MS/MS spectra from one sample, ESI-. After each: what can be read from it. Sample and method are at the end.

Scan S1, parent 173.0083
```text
68.9969 55 "C3HO2-"
71.0126 56 "C3H3O2-"
73.0282 28 "C3H5O2-"
83.0126 70 "C4H3O2-"
99.0076 27 "C4H3O3-"
111.0076 100 "C5H3O3-"
112.9870 58 "C4HO4-"
129.0183 66 "C5H5O4-"
142.9977 53 "C5H3O5-"
173.0086 48 "C6H5O6- precursor"
```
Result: The ion is C6H5O6-. RT = 360 s CE 30.

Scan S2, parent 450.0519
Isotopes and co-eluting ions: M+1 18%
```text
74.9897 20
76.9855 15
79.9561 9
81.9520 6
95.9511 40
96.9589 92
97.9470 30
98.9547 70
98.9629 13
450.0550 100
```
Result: No confident match or formula. RT = 361 s CE 30.

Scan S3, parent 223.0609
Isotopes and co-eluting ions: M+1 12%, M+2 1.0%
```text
135.0441 3 "C8H7O2-"
147.0443 8
149.0235 70 "C8H5O3-"
152.0108 4
163.0393 4 "C9H7O3- coumarate"
164.0471 100
179.0706 12 "C10H11O3-"
193.0138 10 "C9H5O5-"
208.0374 52
223.0610 52 "C11H11O5- precursor"
```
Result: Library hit: Sinapic acid; C11H12O5; [M-H]-; O=C(O)C=Cc1cc(OC)c(O)c(OC)c1. Compound class: Phenylpropanoids and polyketides > Cinnamic acids and derivatives. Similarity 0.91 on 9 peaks. RT = 362 s CE 30.

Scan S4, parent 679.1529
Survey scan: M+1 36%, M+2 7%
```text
71.0126 12 "C3H3O2-"
115.0026 5 "C4H3O4-"
149.0234 3
164.0471 14
179.0708 3
208.0374 3
223.0609 100 "C11H11O5-"
```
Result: The ion is C30H31O18-. Likely class: Cinnamic acids and derivatives. RT = 362 s CE 30.
Candidates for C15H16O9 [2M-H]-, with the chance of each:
30% Sinapoyl malate, COc1cc(C=CC(=O)OC(CC(=O)O)C(=O)O)cc(OC)c1O
7% sinapic acid (S)-malate ester, COc1cc(C=CC(=O)O)cc(OC)c1OC(=O)C(O)CC(=O)O
63% not listed

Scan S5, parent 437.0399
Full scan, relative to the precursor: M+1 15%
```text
96.9589 100 "HO4S-"
114.9333 6
223.0622 2
```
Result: The ion is C15H17O13S-. Another ion of the same compound would help confirm this. RT = 362 s CE 30.

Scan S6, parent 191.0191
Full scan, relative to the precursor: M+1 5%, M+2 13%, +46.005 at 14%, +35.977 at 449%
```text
57.0333 55 "C3H5O-"
71.0126 39 "C3H3O2-"
85.0283 66 "C4H5O2-"
87.0076 39 "C3H3O3-"
99.0077 51 "C4H3O3-"
102.9475 44
111.0077 100 "C5H3O3-"
112.9868 55 "C4HO4-"
129.0184 94 "C5H5O4-"
191.0183 21 "C6H7O7- precursor"
```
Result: The ion is C6H7O7-. RT = 363 s CE 30.

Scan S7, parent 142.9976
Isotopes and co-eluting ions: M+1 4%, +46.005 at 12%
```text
53.0020 6 "C3HO-"
71.0127 37 "C3H3O2-"
112.9870 13 "C4HO4-"
124.9871 31
125.1418 6
142.9978 100 "C5H3O5- precursor"
```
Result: The ion is C5H3O5-. RT = 364 s CE 30.

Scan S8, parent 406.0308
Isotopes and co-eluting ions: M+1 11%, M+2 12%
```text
74.9898 33 "C2H3OS-"
79.9563 10
95.9510 35
96.9589 100 "HO4S- hydrogen sulfate"
164.0210 3 "C5H10NOS2-"
212.8259 4
212.8509 8
259.0135 2
406.0311 75 "C11H20NO9S3- precursor"
```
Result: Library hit: 3-Methylthio-n-propyl glucosinolate; C11H21NO9S3; [M-H]-; CSCCCC(=NOS(=O)(=O)O)SC1OC(CO)C(O)C(O)C1O. A positional isomer or stereoisomer could give the same spectrum. (Organic oxygen compounds > Organooxygen compounds). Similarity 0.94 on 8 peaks. RT = 364 s CE 30.

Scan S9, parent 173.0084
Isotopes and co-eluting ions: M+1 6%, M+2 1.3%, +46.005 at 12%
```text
68.9969 57 "C3HO2-"
71.0126 77 "C3H3O2-"
73.0283 26 "C3H5O2-"
83.0127 67 "C4H3O2-"
99.0076 32 "C4H3O3-"
111.0077 97 "C5H3O3-"
112.9869 91 "C4HO4-"
129.0183 59 "C5H5O4-"
142.9977 100 "C5H3O5-"
173.0086 42 "C6H5O6- precursor"
```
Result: The ion is C6H5O6-. RT = 364 s CE 30.

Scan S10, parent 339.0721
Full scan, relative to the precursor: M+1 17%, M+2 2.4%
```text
71.0126 19 "C3H3O2-"
115.0026 8 "C4H3O4- (piece *C(CC(=O)O)C(=O)O)"
133.0132 3 "C4H5O5- (piece *OC(CC(=O)O)C(=O)O)"
147.0441 3 "C9H7O2-"
149.0236 10 "C8H5O3-"
164.0471 36
179.0707 5 "C10H11O3- (piece *C=Cc1cc(OC)c(O)c(OC)c1)"
208.0376 6
223.0610 100 "C11H11O5- (piece *OC(=O)C=Cc1cc(OC)c(O)c(OC)c1)"
```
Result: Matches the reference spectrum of Sinapoyl malate. Formula C15H16O9, ion [M-H]-, structure C(C(=O)O)C(OC(=O)C=Cc1cc(OC)c(O)c(OC)c1)C(=O)O. Compound class: Cinnamic acids and derivatives. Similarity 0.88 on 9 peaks. RT = 364 s CE 30.

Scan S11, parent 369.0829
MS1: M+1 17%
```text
117.0333 2
119.0492 13 "C8H7O-"
145.0286 38 "C9H5O2-"
163.0394 8 "C9H7O3-"
189.0189 63
205.0504 1
207.0297 59 "C10H7O5-"
249.0402 2
309.0609 2
369.0831 100 "C16H17O10- precursor"
```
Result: Likely formula C16H18O10 ([M-H]-, ion C16H17O10-). RT = 365 s CE 30.

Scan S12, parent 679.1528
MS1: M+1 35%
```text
71.0126 11 "C3H3O2-"
115.0025 5 "C4H3O4-"
149.0234 3
164.0471 15
179.0712 3
208.0375 3
223.0610 100 "C11H11O5-"
```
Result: The ion is C30H31O18-. Likely class: Cinnamic acids and derivatives. RT = 365 s CE 30.
Candidates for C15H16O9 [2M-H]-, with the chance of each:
30% Sinapoyl malate, COc1cc(C=CC(=O)OC(CC(=O)O)C(=O)O)cc(OC)c1O
7% sinapic acid (S)-malate ester, COc1cc(C=CC(=O)O)cc(OC)c1OC(=O)C(O)CC(=O)O
63% not listed

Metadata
Species: Arabidopsis thaliana
Instrument: Thermo Q Exactive HF hybrid Orbitrap
Preparation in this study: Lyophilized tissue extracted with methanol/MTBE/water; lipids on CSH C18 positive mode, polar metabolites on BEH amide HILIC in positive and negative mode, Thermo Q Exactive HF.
Material: plant tissue
Method: HILIC amide, negative mode
Study: Arabidopsis Nit1 knockout metabolomics
